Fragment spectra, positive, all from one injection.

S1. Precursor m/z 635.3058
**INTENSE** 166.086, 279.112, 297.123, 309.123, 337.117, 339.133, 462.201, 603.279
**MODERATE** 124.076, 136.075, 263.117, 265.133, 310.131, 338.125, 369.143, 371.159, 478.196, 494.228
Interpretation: C34H43N4O8+; most likely C34H42N4O8 as [M+H]+. No structure assigned. Class: Tetrapyrroles and derivatives. Confidence 0.95. Observed at 304 s.
Peak formulas, by exact mass: 603.279 C33H39N4O7+; 494.228 C27H32N3O6+; 478.196 C26H28N3O6+; 462.201 C26H28N3O5+; 371.159 C20H23N2O5+; 369.143 C20H21N2O5+; 339.133 C19H19N2O4+; 338.125 C19H18N2O4+•; 337.117 C19H17N2O4+; 310.131 C18H18N2O3+•; 309.123 C18H17N2O3+; 297.123 C17H17N2O3+; 279.112 C17H15N2O2+; 265.133 C17H17N2O+; 263.117 C17H15N2O+; 166.086 C9H12NO2+; 136.075 C8H10NO+; 124.076 C7H10NO+
Ranked candidates for C34H42N4O8 [M+H]+: CCC1=C(C)C(=O)NC1Cc1[nH]c2c(c1C)C(=O)C(C(=O)OC)C2c1[nH]c(CC2NC(=O)C(CCO)=C2C)c(C)c1CCC(=O)O (in silico): 0.07; C=CC1=C(C)C(Cc2[nH]c(C3c4[nH]c(CC5NC(=O)C(C)C5CCO)c(C)c4C(=O)C3C(=O)OC)c(CCC(=O)O)c2C)NC1=O (in silico): 0.03; other: 0.90

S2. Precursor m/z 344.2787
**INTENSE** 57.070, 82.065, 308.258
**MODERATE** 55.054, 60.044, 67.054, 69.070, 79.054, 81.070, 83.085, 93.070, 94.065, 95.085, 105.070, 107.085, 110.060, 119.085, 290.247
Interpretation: Composition C19H38NO4+; not identified further. Confidence 0.99. Observed at 302 s.
Peak formulas, by exact mass: 308.258 C19H34NO2+; 290.247 C19H32NO+; 119.085 C9H11+; 110.060 C6H8NO+; 107.085 C8H11+; 105.070 C8H9+; 95.085 C7H11+; 94.065 C6H8N+; 93.070 C7H9+; 83.085 C6H11+; 82.065 C5H8N+; 81.070 C6H9+; 79.054 C6H7+; 69.070 C5H9+; 67.054 C5H7+; 60.044 C2H6NO+; 57.070 C4H9+; 55.054 C4H7+

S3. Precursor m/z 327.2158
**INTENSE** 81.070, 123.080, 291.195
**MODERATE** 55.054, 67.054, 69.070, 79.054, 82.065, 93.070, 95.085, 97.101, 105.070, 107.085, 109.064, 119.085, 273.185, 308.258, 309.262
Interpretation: Composition C18H31O5+; not identified further. Confidence 1.00. Observed at 302 s.
Peak formulas, by exact mass: 291.195 C18H27O3+; 273.185 C18H25O2+; 123.080 C8H11O+; 119.085 C9H11+; 109.064 C7H9O+; 107.085 C8H11+; 105.070 C8H9+; 97.101 C7H13+; 95.085 C7H11+; 93.070 C7H9+; 81.070 C6H9+; 79.054 C6H7+; 69.070 C5H9+; 67.054 C5H7+; 55.054 C4H7+

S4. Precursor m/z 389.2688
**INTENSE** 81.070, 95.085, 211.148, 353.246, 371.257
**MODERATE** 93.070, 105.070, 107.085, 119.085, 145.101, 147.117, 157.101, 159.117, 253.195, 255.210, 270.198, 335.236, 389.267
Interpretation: Composition C24H37O4+; not identified further. Class: Steroids and steroid derivatives. May be an in-source fragment. Confidence 1.00. Observed at 312 s.
Peak formulas, by exact mass: 389.267 C24H37O4+ (precursor); 371.257 C24H35O3+; 353.246 C24H33O2+; 335.236 C24H31O+; 270.198 C19H26O+•; 255.210 C19H27+; 253.195 C19H25+; 211.148 C16H19+; 159.117 C12H15+; 157.101 C12H13+; 147.117 C11H15+; 145.101 C11H13+; 119.085 C9H11+; 107.085 C8H11+; 105.070 C8H9+; 95.085 C7H11+; 93.070 C7H9+; 81.070 C6H9+

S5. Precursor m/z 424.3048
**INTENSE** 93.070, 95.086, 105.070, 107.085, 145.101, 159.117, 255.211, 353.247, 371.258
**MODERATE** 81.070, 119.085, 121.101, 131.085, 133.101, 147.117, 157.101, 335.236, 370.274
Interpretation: Composition C24H42NO5+; not identified further. Class: Steroids and steroid derivatives. Confidence 1.00. Observed at 310 s.
Peak formulas, by exact mass: 371.258 C24H35O3+; 370.274 C24H36NO2+; 353.247 C24H33O2+; 335.236 C24H31O+; 159.117 C12H15+; 157.101 C12H13+; 147.117 C11H15+; 145.101 C11H13+; 133.101 C10H13+; 131.085 C10H11+; 121.101 C9H13+; 119.085 C9H11+; 107.085 C8H11+; 105.070 C8H9+; 95.086 C7H11+; 93.070 C7H9+; 81.070 C6H9+

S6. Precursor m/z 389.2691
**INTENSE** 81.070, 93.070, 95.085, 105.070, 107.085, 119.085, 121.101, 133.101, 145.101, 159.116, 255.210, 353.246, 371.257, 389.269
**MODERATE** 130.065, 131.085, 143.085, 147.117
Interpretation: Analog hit: cholic acid | CC(CCC(=O)O)C1CCC2C3C(O)CC4CC(O)CCC4(C)C3CC(O)C12C | [M+H-H2O]+ | delta -2.0157 | -H2. Ion formula C24H37O4+. The link is tentative. Observed at 299 s.
Peak formulas, by exact mass: 389.269 C24H37O4+ (precursor); 371.257 C24H35O3+; 353.246 C24H33O2+; 159.116 C12H15+; 147.117 C11H15+; 145.101 C11H13+; 143.085 C11H11+; 133.101 C10H13+; 131.085 C10H11+; 121.101 C9H13+; 119.085 C9H11+; 107.085 C8H11+; 105.070 C8H9+; 95.085 C7H11+; 93.070 C7H9+; 81.070 C6H9+

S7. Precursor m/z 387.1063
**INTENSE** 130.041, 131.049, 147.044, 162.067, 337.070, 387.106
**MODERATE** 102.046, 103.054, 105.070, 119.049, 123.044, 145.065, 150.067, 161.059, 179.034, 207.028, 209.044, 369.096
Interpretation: Composition C20H19O8+; not identified further. Class: Coumarinolignans. Confidence 1.00. Observed at 300 s.
Peak formulas, by exact mass: 387.106 C20H19O8+ (precursor); 369.096 C20H17O7+; 337.070 C19H13O6+; 209.044 C10H9O5+; 207.028 C10H7O5+; 179.034 C9H7O4+; 162.067 C10H10O2+•; 161.059 C10H9O2+; 150.067 C9H10O2+•; 147.044 C9H7O2+; 145.065 C10H9O+; 131.049 C9H7O+; 130.041 C9H6O+•; 123.044 C7H7O2+; 119.049 C8H7O+; 105.070 C8H9+; 103.054 C8H7+; 102.046 C8H6+•

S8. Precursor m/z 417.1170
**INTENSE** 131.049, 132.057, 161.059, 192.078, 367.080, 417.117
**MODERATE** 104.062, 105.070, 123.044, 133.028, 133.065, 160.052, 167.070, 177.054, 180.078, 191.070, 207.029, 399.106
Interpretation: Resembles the [M+H]+ spectrum of Cleomiscosin A (COc1cc(C2Oc3c(OC)cc4ccc(=O)oc4c3OC2CO)ccc1O, m/z 387.1074); the precursor differs by +CH2O. So [M+H]+ of C21H20O9. The link is tentative. Observed at 305 s.
Peak formulas, by exact mass: 417.117 C21H21O9+ (precursor); 399.106 C21H19O8+; 367.080 C20H15O7+; 207.029 C10H7O5+; 192.078 C11H12O3+•; 191.070 C11H11O3+; 180.078 C10H12O3+•; 177.054 C10H9O3+; 167.070 C9H11O3+; 161.059 C10H9O2+; 160.052 C10H8O2+•; 133.065 C9H9O+; 133.028 C8H5O2+; 132.057 C9H8O+•; 131.049 C9H7O+; 123.044 C7H7O2+; 105.070 C8H9+

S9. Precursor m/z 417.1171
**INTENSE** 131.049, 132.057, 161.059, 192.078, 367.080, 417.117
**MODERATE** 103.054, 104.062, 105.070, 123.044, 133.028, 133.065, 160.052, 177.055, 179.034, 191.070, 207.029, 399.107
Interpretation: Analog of Cleomiscosin A (COc1cc(C2Oc3c(OC)cc4ccc(=O)oc4c3OC2CO)ccc1O); mass difference +30.0106, +CH2O. Likely C21H20O9, observed as [M+H]+. Treat the relationship as a lead only. Observed at 302 s.
Peak formulas, by exact mass: 417.117 C21H21O9+ (precursor); 399.107 C21H19O8+; 367.080 C20H15O7+; 207.029 C10H7O5+; 192.078 C11H12O3+•; 191.070 C11H11O3+; 179.034 C9H7O4+; 177.055 C10H9O3+; 161.059 C10H9O2+; 160.052 C10H8O2+•; 133.065 C9H9O+; 133.028 C8H5O2+; 132.057 C9H8O+•; 131.049 C9H7O+; 123.044 C7H7O2+; 105.070 C8H9+; 103.054 C8H7+

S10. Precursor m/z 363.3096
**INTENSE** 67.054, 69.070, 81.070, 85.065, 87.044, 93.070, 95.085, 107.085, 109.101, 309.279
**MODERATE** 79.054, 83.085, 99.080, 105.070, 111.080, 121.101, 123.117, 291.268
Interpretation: C20H43O5+; most likely C20H42O5 as [M+H]+. No structure assigned. Confidence 0.92. Observed at 301 s.
Peak formulas, by exact mass: 309.279 C20H37O2+; 291.268 C20H35O+; 123.117 C9H15+; 121.101 C9H13+; 111.080 C7H11O+; 109.101 C8H13+; 107.085 C8H11+; 105.070 C8H9+; 99.080 C6H11O+; 95.085 C7H11+; 93.070 C7H9+; 87.044 C4H7O2+; 85.065 C5H9O+; 83.085 C6H11+; 81.070 C6H9+; 79.054 C6H7+; 69.070 C5H9+; 67.054 C5H7+

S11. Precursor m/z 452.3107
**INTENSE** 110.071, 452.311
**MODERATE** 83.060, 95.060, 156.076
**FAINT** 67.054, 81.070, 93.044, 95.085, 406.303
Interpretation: C24H42N3O5+; most likely C24H41N3O5 as [M+H]+. No structure assigned. Class: Carboxylic acids and derivatives. Confidence 0.92. Observed at 304 s.
Peak formulas, by exact mass: 452.311 C24H42N3O5+ (precursor); 156.076 C6H10N3O2+; 110.071 C5H8N3+; 95.085 C7H11+; 95.060 C5H7N2+; 93.044 C5H5N2+; 83.060 C4H7N2+; 81.070 C6H9+; 67.054 C5H7+
Ranked candidates for C24H41N3O5 [M+H]+: O=C(O)CCCCCCCCCCCCCCCCC(=O)NC(Cc1cnc[nH]1)C(=O)O (in silico): 0.09; O=C(CCCCCCCC1OC1CCCCCCCCO)NC(Cc1cnc[nH]1)C(=O)O (in silico): 0.05; other: 0.86

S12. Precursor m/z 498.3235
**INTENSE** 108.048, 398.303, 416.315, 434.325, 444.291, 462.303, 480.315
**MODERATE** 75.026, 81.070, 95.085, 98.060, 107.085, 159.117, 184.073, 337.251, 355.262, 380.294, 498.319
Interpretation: C27H48NO5S+; most likely C27H47NO5S as [M+H]+. No structure assigned. Class: Steroids and steroid derivatives. Confidence 0.95. Observed at 300 s.
Peak formulas, by exact mass: 498.319 C27H48NO5S+ (precursor); 480.315 C27H46NO4S+; 462.303 C27H44NO3S+; 434.325 C26H44NO4+; 416.315 C26H42NO3+; 398.303 C26H40NO2+; 380.294 C26H38NO+; 355.262 C24H35O2+; 184.073 C9H12O4+•; 159.117 C12H15+; 108.048 C3H10NOS+; 107.085 C8H11+; 98.060 C5H8NO+; 95.085 C7H11+; 81.070 C6H9+; 75.026 C3H7S+
Ranked candidates for C27H47NO5S [M+H]+: CC(CCC(=O)NCCS(C)=O)C1CCC2C3C(O)CC4CC(O)CCC4(C)C3CC(O)C12C: 0.19; CC(CCC(=O)NCCS(C)=O)C1CCC2C3C(O)C(O)C4CC(O)CCC4(C)C3CCC12C (in silico): 0.11; other: 0.70

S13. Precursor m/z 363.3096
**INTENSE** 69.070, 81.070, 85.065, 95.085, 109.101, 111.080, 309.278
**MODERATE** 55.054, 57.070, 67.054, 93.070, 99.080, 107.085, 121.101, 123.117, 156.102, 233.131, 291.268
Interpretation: Tentative composition C20H43O5+. Confidence 0.54. Observed at 310 s.
Peak formulas, by exact mass: 309.278 C20H37O2+; 291.268 C20H35O+; 123.117 C9H15+; 121.101 C9H13+; 111.080 C7H11O+; 109.101 C8H13+; 107.085 C8H11+; 99.080 C6H11O+; 95.085 C7H11+; 93.070 C7H9+; 85.065 C5H9O+; 81.070 C6H9+; 69.070 C5H9+; 67.054 C5H7+; 57.070 C4H9+; 55.054 C4H7+

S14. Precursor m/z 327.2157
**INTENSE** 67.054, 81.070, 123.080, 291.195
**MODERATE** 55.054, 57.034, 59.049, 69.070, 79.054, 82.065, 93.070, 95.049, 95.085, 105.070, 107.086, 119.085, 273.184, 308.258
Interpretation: Composition C18H31O5+; not identified further. Confidence 1.00. Observed at 299 s.
Peak formulas, by exact mass: 291.195 C18H27O3+; 273.184 C18H25O2+; 123.080 C8H11O+; 119.085 C9H11+; 107.086 C8H11+; 105.070 C8H9+; 95.085 C7H11+; 95.049 C6H7O+; 93.070 C7H9+; 81.070 C6H9+; 79.054 C6H7+; 69.070 C5H9+; 67.054 C5H7+; 59.049 C3H7O+; 57.034 C3H5O+; 55.054 C4H7+

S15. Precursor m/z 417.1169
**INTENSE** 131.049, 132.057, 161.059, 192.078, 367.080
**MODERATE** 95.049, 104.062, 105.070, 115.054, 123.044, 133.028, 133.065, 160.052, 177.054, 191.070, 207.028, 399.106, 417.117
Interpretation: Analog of Cleomiscosin A (COc1cc(C2Oc3c(OC)cc4ccc(=O)oc4c3OC2CO)ccc1O); mass difference +30.0106, +CH2O. That gives C21H20O9 ([M+H]+). The scaffold is a hypothesis. Observed at 298 s.
Peak formulas, by exact mass: 417.117 C21H21O9+ (precursor); 399.106 C21H19O8+; 367.080 C20H15O7+; 207.028 C10H7O5+; 192.078 C11H12O3+•; 191.070 C11H11O3+; 177.054 C10H9O3+; 161.059 C10H9O2+; 160.052 C10H8O2+•; 133.065 C9H9O+; 133.028 C8H5O2+; 132.057 C9H8O+•; 131.049 C9H7O+; 123.044 C7H7O2+; 115.054 C9H7+; 105.070 C8H9+; 95.049 C6H7O+

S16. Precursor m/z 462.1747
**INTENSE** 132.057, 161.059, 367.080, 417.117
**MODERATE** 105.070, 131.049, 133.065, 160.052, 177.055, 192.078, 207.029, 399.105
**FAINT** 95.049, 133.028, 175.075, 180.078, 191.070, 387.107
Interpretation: Composition C23H28NO9+; not identified further. Class: Coumarinolignans. Confidence 0.98. Observed at 298 s.
Peak formulas, by exact mass: 417.117 C21H21O9+; 387.107 C20H19O8+; 367.080 C20H15O7+; 207.029 C10H7O5+; 192.078 C11H12O3+•; 191.070 C11H11O3+; 177.055 C10H9O3+; 175.075 C11H11O2+; 161.059 C10H9O2+; 160.052 C10H8O2+•; 133.065 C9H9O+; 133.028 C8H5O2+; 132.057 C9H8O+•; 131.049 C9H7O+; 105.070 C8H9+; 95.049 C6H7O+

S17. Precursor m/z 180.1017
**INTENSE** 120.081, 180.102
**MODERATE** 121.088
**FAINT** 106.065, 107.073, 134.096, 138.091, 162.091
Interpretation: Composition C10H14NO2+; not identified further. Class: Pyridines and derivatives. May be an in-source fragment. Confidence 1.00. Observed at 309 s.
Peak formulas, by exact mass: 180.102 C10H14NO2+ (precursor); 162.091 C10H12NO+; 138.091 C8H12NO+; 134.096 C9H12N+; 121.088 C8H11N+•; 120.081 C8H10N+; 106.065 C7H8N+

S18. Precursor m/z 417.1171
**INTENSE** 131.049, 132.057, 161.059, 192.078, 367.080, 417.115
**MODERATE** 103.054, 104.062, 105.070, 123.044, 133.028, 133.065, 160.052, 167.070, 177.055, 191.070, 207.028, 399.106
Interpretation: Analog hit: Cleomiscosin A | COc1cc(C2Oc3c(OC)cc4ccc(=O)oc4c3OC2CO)ccc1O | [M+H]+ | delta +30.0106 | +CH2O. That gives C21H20O9 ([M+H]+). The scaffold is a hypothesis. Observed at 308 s.
Peak formulas, by exact mass: 417.115 C21H21O9+ (precursor); 399.106 C21H19O8+; 367.080 C20H15O7+; 207.028 C10H7O5+; 192.078 C11H12O3+•; 191.070 C11H11O3+; 177.055 C10H9O3+; 167.070 C9H11O3+; 161.059 C10H9O2+; 160.052 C10H8O2+•; 133.065 C9H9O+; 133.028 C8H5O2+; 132.057 C9H8O+•; 131.049 C9H7O+; 123.044 C7H7O2+; 105.070 C8H9+; 103.054 C8H7+

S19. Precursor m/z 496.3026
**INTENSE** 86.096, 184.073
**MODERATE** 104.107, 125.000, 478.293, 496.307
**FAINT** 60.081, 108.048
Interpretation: Lipid PC 15:0 (C23H46NO8P, [M+H]+); chains and positions are not fixed. Confidence 0.94. Observed at 299 s.
Peak formulas, by exact mass: 496.307 C23H47NO8P+ (precursor); 478.293 C23H45NO7P+; 184.073 C5H15NO4P+; 125.000 C2H6O4P+; 104.107 C5H14NO+; 86.096 C5H12N+; 60.081 C3H10N+

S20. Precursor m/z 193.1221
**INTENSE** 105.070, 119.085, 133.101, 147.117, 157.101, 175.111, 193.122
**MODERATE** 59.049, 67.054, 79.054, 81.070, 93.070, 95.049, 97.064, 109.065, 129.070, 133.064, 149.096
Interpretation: Composition C12H17O2+; not identified further. Confidence 1.00. Observed at 311 s.
Peak formulas, by exact mass: 193.122 C12H17O2+ (precursor); 175.111 C12H15O+; 157.101 C12H13+; 149.096 C10H13O+; 147.117 C11H15+; 133.101 C10H13+; 133.064 C9H9O+; 129.070 C10H9+; 119.085 C9H11+; 109.065 C7H9O+; 105.070 C8H9+; 97.064 C6H9O+; 95.049 C6H7O+; 93.070 C7H9+; 81.070 C6H9+; 79.054 C6H7+; 67.054 C5H7+; 59.049 C3H7O+

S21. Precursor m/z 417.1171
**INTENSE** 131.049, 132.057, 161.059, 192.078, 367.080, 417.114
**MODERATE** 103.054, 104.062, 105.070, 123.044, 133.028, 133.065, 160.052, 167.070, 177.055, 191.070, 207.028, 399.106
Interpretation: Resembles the [M+H]+ spectrum of Cleomiscosin A (COc1cc(C2Oc3c(OC)cc4ccc(=O)oc4c3OC2CO)ccc1O, m/z 387.1074); the precursor differs by +CH2O. Likely C21H20O9, observed as [M+H]+. The scaffold is a hypothesis. Observed at 312 s.
Peak formulas, by exact mass: 417.114 C21H21O9+ (precursor); 399.106 C21H19O8+; 367.080 C20H15O7+; 207.028 C10H7O5+; 192.078 C11H12O3+•; 191.070 C11H11O3+; 177.055 C10H9O3+; 167.070 C9H11O3+; 161.059 C10H9O2+; 160.052 C10H8O2+•; 133.065 C9H9O+; 133.028 C8H5O2+; 132.057 C9H8O+•; 131.049 C9H7O+; 123.044 C7H7O2+; 105.070 C8H9+; 103.054 C8H7+

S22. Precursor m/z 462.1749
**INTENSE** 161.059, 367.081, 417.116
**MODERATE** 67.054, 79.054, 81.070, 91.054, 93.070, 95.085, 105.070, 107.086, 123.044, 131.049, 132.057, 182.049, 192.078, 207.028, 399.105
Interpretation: Composition C23H28NO9+; not identified further. Confidence 0.97. Observed at 310 s.
Peak formulas, by exact mass: 417.116 C21H21O9+; 399.105 C21H19O8+; 367.081 C20H15O7+; 207.028 C10H7O5+; 192.078 C11H12O3+•; 161.059 C10H9O2+; 132.057 C9H8O+•; 131.049 C9H7O+; 123.044 C7H7O2+; 107.086 C8H11+; 105.070 C8H9+; 95.085 C7H11+; 93.070 C7H9+; 91.054 C7H7+; 81.070 C6H9+; 79.054 C6H7+; 67.054 C5H7+

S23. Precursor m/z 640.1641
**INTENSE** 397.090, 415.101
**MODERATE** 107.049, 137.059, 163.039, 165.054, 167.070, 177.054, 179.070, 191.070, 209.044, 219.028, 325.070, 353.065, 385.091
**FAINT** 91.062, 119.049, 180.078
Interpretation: C31H30NO14+; most likely C31H26O14 as [M+NH4]+. No structure assigned. Confidence 0.95. Observed at 304 s.
Peak formulas, by exact mass: 415.101 C21H19O9+; 397.090 C21H17O8+; 385.091 C20H17O8+; 353.065 C19H13O7+; 325.070 C18H13O6+; 219.028 C11H7O5+; 209.044 C10H9O5+; 191.070 C11H11O3+; 179.070 C10H11O3+; 177.054 C10H9O3+; 167.070 C9H11O3+; 165.054 C9H9O3+; 163.039 C9H7O3+; 137.059 C8H9O2+; 119.049 C8H7O+; 107.049 C7H7O+

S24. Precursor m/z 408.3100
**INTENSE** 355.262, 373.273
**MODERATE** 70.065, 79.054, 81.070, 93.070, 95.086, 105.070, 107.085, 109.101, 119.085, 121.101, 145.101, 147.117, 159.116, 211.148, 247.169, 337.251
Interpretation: Composition C24H42NO4+; not identified further. Class: Steroids and steroid derivatives. Confidence 1.00. Observed at 309 s.
Peak formulas, by exact mass: 373.273 C24H37O3+; 355.262 C24H35O2+; 337.251 C24H33O+; 247.169 C16H23O2+; 211.148 C16H19+; 159.116 C12H15+; 147.117 C11H15+; 145.101 C11H13+; 121.101 C9H13+; 119.085 C9H11+; 109.101 C8H13+; 107.085 C8H11+; 105.070 C8H9+; 95.086 C7H11+; 93.070 C7H9+; 81.070 C6H9+; 79.054 C6H7+

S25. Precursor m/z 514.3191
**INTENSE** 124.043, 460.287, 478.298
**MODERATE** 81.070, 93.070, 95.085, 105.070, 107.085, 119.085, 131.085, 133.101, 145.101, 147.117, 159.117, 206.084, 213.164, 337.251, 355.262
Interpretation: C27H48NO6S+; most likely C27H47NO6S as [M+H]+. No structure assigned. Class: Steroids and steroid derivatives. Confidence 0.96. Observed at 308 s.
Peak formulas, by exact mass: 478.298 C27H44NO4S+; 460.287 C27H42NO3S+; 355.262 C24H35O2+; 337.251 C24H33O+; 213.164 C16H21+; 206.084 C8H16NO3S+; 159.117 C12H15+; 147.117 C11H15+; 145.101 C11H13+; 133.101 C10H13+; 131.085 C10H11+; 124.043 C3H10NO2S+; 119.085 C9H11+; 107.085 C8H11+; 105.070 C8H9+; 95.085 C7H11+; 93.070 C7H9+; 81.070 C6H9+
Ranked candidates for C27H47NO6S [M+H]+: CC(CCC(=O)NCCS(C)(=O)=O)C1CCC2C3C(O)CC4CC(O)CCC4(C)C3CC(O)C12C: 0.45; CC(CCC(=O)NCCS(C)(=O)=O)C1CCC2C3C(O)C(O)C4CC(O)CCC4(C)C3CCC12C (in silico): 0.04; other: 0.51

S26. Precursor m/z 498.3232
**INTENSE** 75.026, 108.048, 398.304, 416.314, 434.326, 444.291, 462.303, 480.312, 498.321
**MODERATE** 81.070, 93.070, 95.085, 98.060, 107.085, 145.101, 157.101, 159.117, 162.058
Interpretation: C27H48NO5S+; most likely C27H47NO5S as [M+H]+. No structure assigned. Class: Steroids and steroid derivatives. Confidence 0.94. Observed at 308 s.
Peak formulas, by exact mass: 498.321 C27H48NO5S+ (precursor); 480.312 C27H46NO4S+; 462.303 C27H44NO3S+; 444.291 C27H42NO2S+; 434.326 C26H44NO4+; 398.304 C26H40NO2+; 162.058 C6H12NO2S+; 159.117 C12H15+; 157.101 C12H13+; 145.101 C11H13+; 108.048 C3H10NOS+; 107.085 C8H11+; 98.060 C5H8NO+; 95.085 C7H11+; 93.070 C7H9+; 81.070 C6H9+; 75.026 C3H7S+
Ranked candidates for C27H47NO5S [M+H]+: CC(CCC(=O)NCCS(C)=O)C1CCC2C3C(O)CC4CC(O)CCC4(C)C3CC(O)C12C: 0.19; CC(CCC(=O)NCCS(C)=O)C1CCC2C3C(O)C(O)C4CC(O)CCC4(C)C3CCC12C (in silico): 0.17; other: 0.64

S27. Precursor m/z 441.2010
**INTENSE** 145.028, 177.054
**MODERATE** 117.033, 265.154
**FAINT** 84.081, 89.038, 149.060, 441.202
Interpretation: [M+H]+ of C24H28N2O6. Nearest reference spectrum Diferuloyl putrescine, COc1cc(C=CC(=O)NCCCCNC(=O)C=Cc2ccc(O)c(OC)c2)ccc1O; the fit is partial, so an isomer is as likely. (Phenols). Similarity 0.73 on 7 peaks. Observed at 298 s.
Peak formulas, by exact mass: 441.202 C24H29N2O6+ (precursor); 265.154 C14H21N2O3+; 177.054 C10H9O3+; 149.060 C9H9O2+; 145.028 C9H5O2+; 117.033 C8H5O+

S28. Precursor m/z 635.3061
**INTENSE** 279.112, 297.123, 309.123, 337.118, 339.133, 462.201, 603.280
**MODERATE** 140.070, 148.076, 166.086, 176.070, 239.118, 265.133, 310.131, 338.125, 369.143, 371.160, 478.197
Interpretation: C34H43N4O8+; most likely C34H42N4O8 as [M+H]+. No structure assigned. Class: Tetrapyrroles and derivatives. Confidence 0.95. Observed at 307 s.
Peak formulas, by exact mass: 603.280 C33H39N4O7+; 478.197 C26H28N3O6+; 462.201 C26H28N3O5+; 371.160 C20H23N2O5+; 369.143 C20H21N2O5+; 339.133 C19H19N2O4+; 338.125 C19H18N2O4+•; 337.118 C19H17N2O4+; 310.131 C18H18N2O3+•; 309.123 C18H17N2O3+; 297.123 C17H17N2O3+; 279.112 C17H15N2O2+; 265.133 C17H17N2O+; 239.118 C15H15N2O+; 176.070 C10H10NO2+; 166.086 C9H12NO2+; 148.076 C9H10NO+; 140.070 C7H10NO2+
Ranked candidates for C34H42N4O8 [M+H]+: CCC1=C(C)C(=O)NC1Cc1[nH]c2c(c1C)C(=O)C(C(=O)OC)C2c1[nH]c(CC2NC(=O)C(CCO)=C2C)c(C)c1CCC(=O)O (in silico): 0.07; C=CC1=C(C)C(Cc2[nH]c(C3c4[nH]c(CC5NC(=O)C(C)C5CCO)c(C)c4C(=O)C3C(=O)OC)c(CCC(=O)O)c2C)NC1=O (in silico): 0.03; other: 0.90

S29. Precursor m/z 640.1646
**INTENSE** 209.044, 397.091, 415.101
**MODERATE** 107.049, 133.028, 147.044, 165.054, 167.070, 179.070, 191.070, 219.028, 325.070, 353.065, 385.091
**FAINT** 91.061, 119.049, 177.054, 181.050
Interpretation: C31H30NO14+; most likely C31H26O14 as [M+NH4]+. No structure assigned. Confidence 0.94. Observed at 308 s.
Peak formulas, by exact mass: 415.101 C21H19O9+; 397.091 C21H17O8+; 385.091 C20H17O8+; 353.065 C19H13O7+; 325.070 C18H13O6+; 219.028 C11H7O5+; 209.044 C10H9O5+; 191.070 C11H11O3+; 181.050 C9H9O4+; 179.070 C10H11O3+; 177.054 C10H9O3+; 167.070 C9H11O3+; 165.054 C9H9O3+; 147.044 C9H7O2+; 133.028 C8H5O2+; 119.049 C8H7O+; 107.049 C7H7O+

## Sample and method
Organism or sample type: Mus musculus
Mass spectrometer: Q Exactive
Study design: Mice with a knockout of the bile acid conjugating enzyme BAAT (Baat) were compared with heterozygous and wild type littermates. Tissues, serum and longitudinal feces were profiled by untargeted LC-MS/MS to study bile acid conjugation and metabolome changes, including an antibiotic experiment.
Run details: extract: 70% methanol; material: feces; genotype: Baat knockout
Title: BAAT knockout mouse metabolome
Tags: Mouse, bile acid, BAAT
MassIVE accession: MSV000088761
